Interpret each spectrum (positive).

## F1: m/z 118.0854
51.021/19 C4H3+ (loss of CH9NO2)
55.931/6
58.064/100 C3H8N+ (loss of C2H4O2)
65.942/7
What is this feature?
The ion is C5H12NO2+. Retention 0.2 min.

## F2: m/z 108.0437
50.015/100
52.018/32
53.040/18 C4H5+ (loss of C2HNO)
53.997/70 C2NO+ (loss of C4H6)
54.033/25 C3H4N+ (loss of C3H2O)
62.014/84
63.019/19
64.016/30
75.012/17
80.047/42
Identity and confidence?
The ion is C6H6NO+. Retention 0.3 min.

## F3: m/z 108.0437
50.015/100
51.022/37 C4H3+ (loss of C2H3NO)
53.002/47 C3HO+ (loss of C3H5N)
53.038/49 C4H5+ (loss of C2HNO)
53.996/39 C2NO+ (loss of C4H6)
54.032/30
54.040/34
55.934/41
66.036/29
80.049/77 C5H6N+ (loss of CO)
Identity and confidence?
Likely formula C6H5NO ([M+H]+, ion C6H6NO+). Retention 0.4 min.
Possible structures for C6H5NO [M+H]+ (probability): 0.36 Nitrosobenzene, O=Nc1ccccc1 | 0.16 Pyridine-3-carbaldehyde, O=Cc1cccnc1 | 0.05 Pyridine-4-carbaldehyde, O=Cc1ccncc1 | 0.43 not listed

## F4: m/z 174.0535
50.015/27
51.023/100 C4H3+
52.032/17
65.039/25 C5H5+
75.023/39
77.039/69 C6H5+ (loss of C4H3NO2)
78.041/17
89.040/16 C7H5+ (loss of C3H3NO2)
90.039/11
102.049/16
Identity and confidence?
The ion is C10H8NO2+. Retention 0.5 min.

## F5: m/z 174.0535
51.023/100 C4H3+
63.023/12 C5H3+
65.037/20 C5H5+
74.015/19
75.024/26
76.031/20
77.038/43 C6H5+ (loss of C4H3NO2)
78.043/26
89.037/16 C7H5+ (loss of C3H3NO2)
91.054/10 C7H7+ (loss of C3HNO2)
Best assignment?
The ion is C10H8NO2+. Retention 0.5 min.

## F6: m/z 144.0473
51.022/55 C4H3+ (loss of C2H7NOS)
54.032/52 C3H4N+ (loss of C3H6OS)
63.020/48
66.043/32
68.048/67 C4H6N+ (loss of C2H4OS)
70.995/100 C3H3S+ (loss of C3H7NO)
72.000/15
72.989/11
80.049/59 C5H6N+ (loss of CH4OS)
89.038/48
Which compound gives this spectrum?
Likely formula C6H9NOS ([M+H]+, ion C6H10NOS+). Retention 0.6 min.
Possible structures for C6H9NOS [M+H]+ (probability): 0.06 4-ethoxy-4H-thiazine, CCOC1C=CSN=C1 | 0.04 SN=CC1CCC=CO1 | 0.90 not listed

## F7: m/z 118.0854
52.025/12
55.936/23
58.064/100 C3H8N+ (loss of C2H4O2)
71.932/6
What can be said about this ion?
The ion is C5H12NO2+. Retention 0.7 min.

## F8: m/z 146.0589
50.014/19
51.022/100 C4H3+ (loss of C5H5NO)
59.929/5
63.021/10 C5H3+ (loss of C4H5NO)
65.039/10 C5H5+ (loss of C4H3NO)
74.015/29
75.021/16
77.036/17
78.029/5
89.039/15 C7H5+ (loss of C2H3NO)
Annotation?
The ion is C9H8NO+. Retention 0.7 min.

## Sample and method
Sample origin: Antarctic bacteria
Instrument: Agilent QTOF
Study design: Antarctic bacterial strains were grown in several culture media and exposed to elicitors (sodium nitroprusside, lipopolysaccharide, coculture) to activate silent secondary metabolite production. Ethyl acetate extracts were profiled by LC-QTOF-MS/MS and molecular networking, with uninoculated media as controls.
Sample metadata: medium: IMA
Title: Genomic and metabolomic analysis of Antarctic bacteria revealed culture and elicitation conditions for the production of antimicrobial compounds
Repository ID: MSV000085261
